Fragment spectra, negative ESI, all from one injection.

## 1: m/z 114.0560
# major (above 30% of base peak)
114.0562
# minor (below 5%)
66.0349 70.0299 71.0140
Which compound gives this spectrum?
Ion C5H8NO2-, likely [M-H]- of C5H9NO2; structure open. Likely class: Carboxylic acids and derivatives. It comes off at 9.1 min. Collision energy 40.
Fragment ions: 114.0562 C5H8NO2- (precursor) | 71.0140 C3H3O2- | 70.0299 C3H4NO- | 66.0349 C4H4N-
Chance of each structure for C5H9NO2 [M-H]-: Proline, O=C(O)C1CCCN1 (0.16) | 2-(ethenylamino)propanoic acid, C=CNC(C)C(=O)O (0.13) | 4-methylazetidine-2-carboxylic acid, CC1CC(C(=O)O)N1 (0.12) | 3-aminocyclobutane-1-carboxylic acid, NC1CC(C(=O)O)C1 (0.08) | 1-methylazetidine-2-carboxylic acid, CN1CCC1C(=O)O (0.06) | other (0.45)

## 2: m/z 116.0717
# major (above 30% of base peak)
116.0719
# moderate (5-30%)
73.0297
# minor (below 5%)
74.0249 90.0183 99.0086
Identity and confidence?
Composition C5H10NO2-; not identified further. Likely class: Carboxylic acids and derivatives. It comes off at 9.0 min. Collision energy 40.
Fragment ions: 116.0719 C5H10NO2- (precursor) | 74.0249 C2H4NO2- | 73.0297 C3H5O2-

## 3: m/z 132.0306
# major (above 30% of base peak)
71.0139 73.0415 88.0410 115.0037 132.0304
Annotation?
[M-H]- of C4H7NO4: Aspartic acid, NC(CC(=O)O)C(=O)O. Likely class: Carboxylic acids and derivatives. It comes off at 10.2 min. Collision energy 40.
Fragment ions: 132.0304 C4H6NO4- (precursor) | 115.0037 C4H3O4- | 88.0410 C3H6NO2- | 71.0139 C3H3O2-
Chance of each structure for C4H7NO4 [M-H]-: Aspartic acid, NC(CC(=O)O)C(=O)O (0.93) | other (0.07)

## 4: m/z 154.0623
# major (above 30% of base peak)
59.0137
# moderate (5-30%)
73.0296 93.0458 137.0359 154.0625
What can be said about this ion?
Composition C6H8N3O2-; not identified further. Likely class: Carboxylic acids and derivatives. It comes off at 9.7 min. Collision energy 40.
Fragment ions: 154.0625 C6H8N3O2- (precursor) | 137.0359 C6H5N2O2- | 93.0458 C5H5N2- | 73.0296 C3H5O2- | 59.0137 C2H3O2-

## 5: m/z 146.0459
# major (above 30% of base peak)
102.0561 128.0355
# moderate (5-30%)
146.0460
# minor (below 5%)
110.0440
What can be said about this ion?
[M-H]- of C5H9NO4: glutamic acid, NC(CCC(=O)O)C(=O)O. Likely class: Carboxylic acids and derivatives. It comes off at 8.9 min. Collision energy 40.
Fragment ions: 146.0460 C5H8NO4- (precursor) | 128.0355 C5H6NO3- | 102.0561 C4H8NO2-
Chance of each structure for C5H9NO4 [M-H]-: glutamic acid, NC(CCC(=O)O)C(=O)O (0.96) | other (0.04)

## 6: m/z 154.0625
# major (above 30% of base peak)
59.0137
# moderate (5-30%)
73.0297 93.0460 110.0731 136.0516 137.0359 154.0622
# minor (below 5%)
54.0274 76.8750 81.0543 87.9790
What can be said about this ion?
Composition C6H8N3O2-; not identified further. Likely class: Carboxylic acids and derivatives. It comes off at 9.5 min. Collision energy 40.
Fragment ions: 154.0622 C6H8N3O2- (precursor) | 137.0359 C6H5N2O2- | 136.0516 C6H6N3O- | 110.0731 C5H8N3- | 93.0460 C5H5N2- | 73.0297 C3H5O2- | 59.0137 C2H3O2-

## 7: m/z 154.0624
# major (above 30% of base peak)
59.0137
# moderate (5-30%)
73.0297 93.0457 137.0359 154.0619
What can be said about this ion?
Composition C6H8N3O2-; not identified further. Likely class: Carboxylic acids and derivatives. It comes off at 9.9 min. Collision energy 40.
Fragment ions: 154.0619 C6H8N3O2- (precursor) | 137.0359 C6H5N2O2- | 93.0457 C5H5N2- | 73.0297 C3H5O2- | 59.0137 C2H3O2-

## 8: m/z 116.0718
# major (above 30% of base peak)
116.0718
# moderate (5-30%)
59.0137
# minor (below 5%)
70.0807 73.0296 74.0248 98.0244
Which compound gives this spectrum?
Composition C5H10NO2-; not identified further. Likely class: Carboxylic acids and derivatives. It comes off at 10.0 min. Collision energy 40.
Fragment ions: 116.0718 C5H10NO2- (precursor) | 74.0248 C2H4NO2- | 73.0296 C3H5O2- | 59.0137 C2H3O2-

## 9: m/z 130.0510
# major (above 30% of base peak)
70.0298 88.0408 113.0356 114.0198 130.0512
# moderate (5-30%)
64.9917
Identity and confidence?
Composition C5H8NO3-; not identified further. Likely class: Carboxylic acids and derivatives. It comes off at 9.1 min. Collision energy 40.
Fragment ions: 130.0512 C5H8NO3- (precursor) | 114.0198 C4H4NO3- | 88.0408 C3H6NO2- | 70.0298 C3H4NO-

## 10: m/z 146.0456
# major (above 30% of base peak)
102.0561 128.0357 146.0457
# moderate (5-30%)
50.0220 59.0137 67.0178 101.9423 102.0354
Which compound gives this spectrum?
Composition C5H8NO4-; not identified further. It comes off at 9.3 min. Collision energy 40.
Fragment ions: 146.0457 C5H8NO4- (precursor) | 128.0357 C5H6NO3- | 102.0561 C4H8NO2- | 59.0137 C2H3O2-

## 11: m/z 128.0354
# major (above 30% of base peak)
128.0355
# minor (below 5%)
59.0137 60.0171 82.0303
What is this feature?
Composition C5H6NO3-; not identified further. It comes off at 10.5 min. Collision energy 40.
Fragment ions: 128.0355 C5H6NO3- (precursor) | 82.0303 C4H4NO- | 59.0137 C2H3O2-

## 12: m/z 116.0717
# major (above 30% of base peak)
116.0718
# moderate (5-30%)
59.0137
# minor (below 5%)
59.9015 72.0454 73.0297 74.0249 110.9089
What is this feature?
Composition C5H10NO2-; not identified further. It comes off at 9.8 min. Collision energy 40.
Fragment ions: 116.0718 C5H10NO2- (precursor) | 74.0249 C2H4NO2- | 73.0297 C3H5O2- | 72.0454 C3H6NO- | 59.0137 C2H3O2-

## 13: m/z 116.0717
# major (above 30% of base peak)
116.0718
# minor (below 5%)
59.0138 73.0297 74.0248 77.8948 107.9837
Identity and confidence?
Composition C5H10NO2-; not identified further. It comes off at 10.4 min. Collision energy 40.
Fragment ions: 116.0718 C5H10NO2- (precursor) | 74.0248 C2H4NO2- | 73.0297 C3H5O2- | 59.0138 C2H3O2-

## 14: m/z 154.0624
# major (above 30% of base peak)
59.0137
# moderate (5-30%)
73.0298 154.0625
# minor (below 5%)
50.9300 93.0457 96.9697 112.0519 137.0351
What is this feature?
Composition C6H8N3O2-; not identified further. It comes off at 10.1 min. Collision energy 40.
Fragment ions: 154.0625 C6H8N3O2- (precursor) | 73.0298 C3H5O2- | 59.0137 C2H3O2-

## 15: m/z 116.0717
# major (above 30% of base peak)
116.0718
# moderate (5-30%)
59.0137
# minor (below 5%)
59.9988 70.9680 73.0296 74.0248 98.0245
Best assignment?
Composition C5H10NO2-; not identified further. It comes off at 9.4 min. Collision energy 40.
Fragment ions: 116.0718 C5H10NO2- (precursor) | 74.0248 C2H4NO2- | 73.0296 C3H5O2- | 59.0137 C2H3O2-

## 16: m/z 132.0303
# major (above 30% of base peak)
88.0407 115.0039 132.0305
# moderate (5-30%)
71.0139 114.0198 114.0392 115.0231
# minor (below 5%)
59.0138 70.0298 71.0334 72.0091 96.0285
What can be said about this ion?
[M-H]- of C4H7NO4: Aspartic acid, NC(CC(=O)O)C(=O)O. Likely class: Carboxylic acids and derivatives. It comes off at 9.1 min. Collision energy 40.
Fragment ions: 132.0305 C4H6NO4- (precursor) | 115.0039 C4H3O4- | 114.0198 C4H4NO3- | 88.0407 C3H6NO2- | 71.0139 C3H3O2-
Chance of each structure for C4H7NO4 [M-H]-: Aspartic acid, NC(CC(=O)O)C(=O)O (0.96) | other (0.04)

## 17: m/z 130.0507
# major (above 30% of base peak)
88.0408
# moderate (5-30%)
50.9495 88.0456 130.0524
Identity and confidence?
Composition C5H8NO3-; not identified further. It comes off at 9.7 min. Collision energy 40.
Fragment ions: 130.0524 C5H8NO3- (precursor) | 88.0408 C3H6NO2-

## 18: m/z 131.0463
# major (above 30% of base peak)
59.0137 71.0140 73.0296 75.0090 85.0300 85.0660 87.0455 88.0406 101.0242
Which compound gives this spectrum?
Ion C4H7N2O3-, likely [M-H]- of C4H8N2O3; structure open. Likely class: Carboxylic acids and derivatives. It comes off at 9.4 min. Collision energy 40.
Fragment ions: 88.0406 C3H6NO2- | 75.0090 C2H3O3- | 73.0296 C3H5O2- | 71.0140 C3H3O2- | 59.0137 C2H3O2-

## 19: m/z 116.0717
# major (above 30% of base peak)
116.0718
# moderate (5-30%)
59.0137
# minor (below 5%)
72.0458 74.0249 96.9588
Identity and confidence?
Composition C5H10NO2-; not identified further. Likely class: Carboxylic acids and derivatives. It comes off at 10.2 min. Collision energy 40.
Fragment ions: 116.0718 C5H10NO2- (precursor) | 74.0249 C2H4NO2- | 72.0458 C3H6NO- | 59.0137 C2H3O2-

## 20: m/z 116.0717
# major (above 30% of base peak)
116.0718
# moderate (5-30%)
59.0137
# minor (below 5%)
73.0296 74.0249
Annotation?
Composition C5H10NO2-; not identified further. It comes off at 9.6 min. Collision energy 40.
Fragment ions: 116.0718 C5H10NO2- (precursor) | 74.0249 C2H4NO2- | 73.0296 C3H5O2- | 59.0137 C2H3O2-

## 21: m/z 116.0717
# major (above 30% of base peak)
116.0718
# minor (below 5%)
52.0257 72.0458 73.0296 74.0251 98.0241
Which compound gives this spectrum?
Composition C5H10NO2-; not identified further. Likely class: Carboxylic acids and derivatives. It comes off at 9.2 min. Collision energy 40.
Fragment ions: 116.0718 C5H10NO2- (precursor) | 74.0251 C2H4NO2- | 73.0296 C3H5O2- | 72.0458 C3H6NO-

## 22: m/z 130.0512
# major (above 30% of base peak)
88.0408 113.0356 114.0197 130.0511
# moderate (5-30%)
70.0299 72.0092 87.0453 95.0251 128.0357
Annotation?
Composition C5H8NO3-; not identified further. Likely class: Carboxylic acids and derivatives. It comes off at 8.9 min. Collision energy 40.
Fragment ions: 130.0511 C5H8NO3- (precursor) | 114.0197 C4H4NO3- | 88.0408 C3H6NO2- | 87.0453 C4H7O2- | 72.0092 C2H2NO2- | 70.0299 C3H4NO-

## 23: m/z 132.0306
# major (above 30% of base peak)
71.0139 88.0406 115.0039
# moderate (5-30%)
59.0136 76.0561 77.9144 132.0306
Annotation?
Composition C4H6NO4-; not identified further. Likely class: Carboxylic acids and derivatives. It comes off at 10.4 min. Collision energy 40.
Fragment ions: 132.0306 C4H6NO4- (precursor) | 115.0039 C4H3O4- | 88.0406 C3H6NO2- | 71.0139 C3H3O2- | 59.0136 C2H3O2-

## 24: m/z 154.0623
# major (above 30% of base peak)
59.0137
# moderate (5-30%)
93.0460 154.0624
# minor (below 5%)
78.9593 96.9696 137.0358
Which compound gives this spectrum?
Composition C6H8N3O2-; not identified further. Likely class: Carboxylic acids and derivatives. It comes off at 10.5 min. Collision energy 40.
Fragment ions: 154.0624 C6H8N3O2- (precursor) | 137.0358 C6H5N2O2- | 93.0460 C5H5N2- | 59.0137 C2H3O2-

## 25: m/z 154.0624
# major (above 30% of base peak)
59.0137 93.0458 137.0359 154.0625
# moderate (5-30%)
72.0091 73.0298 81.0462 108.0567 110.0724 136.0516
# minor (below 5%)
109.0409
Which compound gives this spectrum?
Composition C6H8N3O2-; not identified further. Likely class: Carboxylic acids and derivatives. It comes off at 9.3 min. Collision energy 40.
Fragment ions: 154.0625 C6H8N3O2- (precursor) | 137.0359 C6H5N2O2- | 136.0516 C6H6N3O- | 110.0724 C5H8N3- | 109.0409 C5H5N2O- | 108.0567 C5H6N3- | 93.0458 C5H5N2- | 81.0462 C4H5N2- | 73.0298 C3H5O2- | 72.0091 C2H2NO2- | 59.0137 C2H3O2-

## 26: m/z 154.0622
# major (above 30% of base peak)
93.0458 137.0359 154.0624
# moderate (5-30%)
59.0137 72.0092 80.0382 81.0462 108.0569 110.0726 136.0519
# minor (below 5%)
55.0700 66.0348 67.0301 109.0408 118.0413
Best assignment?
histidine, C6H9N3O2, [M-H]-, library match (level 2). SMILES OC(=O)C(N)Cc1cnc[nH]1. It comes off at 8.9 min. Collision energy 40.
Fragment ions: 154.0624 C6H8N3O2- (precursor) | 137.0359 C6H5N2O2- | 136.0519 C6H6N3O- | 118.0413 C6H4N3- | 110.0726 C5H8N3- | 109.0408 C5H5N2O- | 108.0569 C5H6N3- | 93.0458 C5H5N2- | 81.0462 C4H5N2- (*Cc1cnc[nH]1) | 80.0382 C4H4N2-• | 72.0092 C2H2NO2- | 67.0301 C3H3N2-

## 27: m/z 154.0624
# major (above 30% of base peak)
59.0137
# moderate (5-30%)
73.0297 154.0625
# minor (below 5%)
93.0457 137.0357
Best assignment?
Composition C6H8N3O2-; not identified further. Likely class: Carboxylic acids and derivatives. It comes off at 10.3 min. Collision energy 40.
Fragment ions: 154.0625 C6H8N3O2- (precursor) | 73.0297 C3H5O2- | 59.0137 C2H3O2-

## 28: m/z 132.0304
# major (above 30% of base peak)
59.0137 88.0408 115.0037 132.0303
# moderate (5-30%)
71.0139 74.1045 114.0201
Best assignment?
[M-H]- of C4H7NO4: Aspartic acid, NC(CC(=O)O)C(=O)O. It comes off at 9.3 min. Collision energy 40.
Fragment ions: 132.0303 C4H6NO4- (precursor) | 115.0037 C4H3O4- | 114.0201 C4H4NO3- | 88.0408 C3H6NO2- | 71.0139 C3H3O2- | 59.0137 C2H3O2- acetate or sugar cross-ring ion
Chance of each structure for C4H7NO4 [M-H]-: Aspartic acid, NC(CC(=O)O)C(=O)O (0.93) | other (0.07)

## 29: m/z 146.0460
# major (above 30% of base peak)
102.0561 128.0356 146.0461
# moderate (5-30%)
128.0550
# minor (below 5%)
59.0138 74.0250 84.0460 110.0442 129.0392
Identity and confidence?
[M-H]- of C5H9NO4: glutamic acid, NC(CCC(=O)O)C(=O)O. Likely class: Carboxylic acids and derivatives. It comes off at 9.1 min. Collision energy 40.
Fragment ions: 146.0461 C5H8NO4- (precursor) | 128.0356 C5H6NO3- | 102.0561 C4H8NO2-
Chance of each structure for C5H9NO4 [M-H]-: glutamic acid, NC(CCC(=O)O)C(=O)O (0.94) | other (0.06)

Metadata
Organism: Mus musculus
Mass spectrometer: Thermo Q Exactive Orbitrap
Genotype: control (Arg1fl/fl)
Material: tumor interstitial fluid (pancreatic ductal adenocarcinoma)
Sample metadata: chromatography: HILIC; XBridge Amide (100 x 4.6mm,3.5um)
Study: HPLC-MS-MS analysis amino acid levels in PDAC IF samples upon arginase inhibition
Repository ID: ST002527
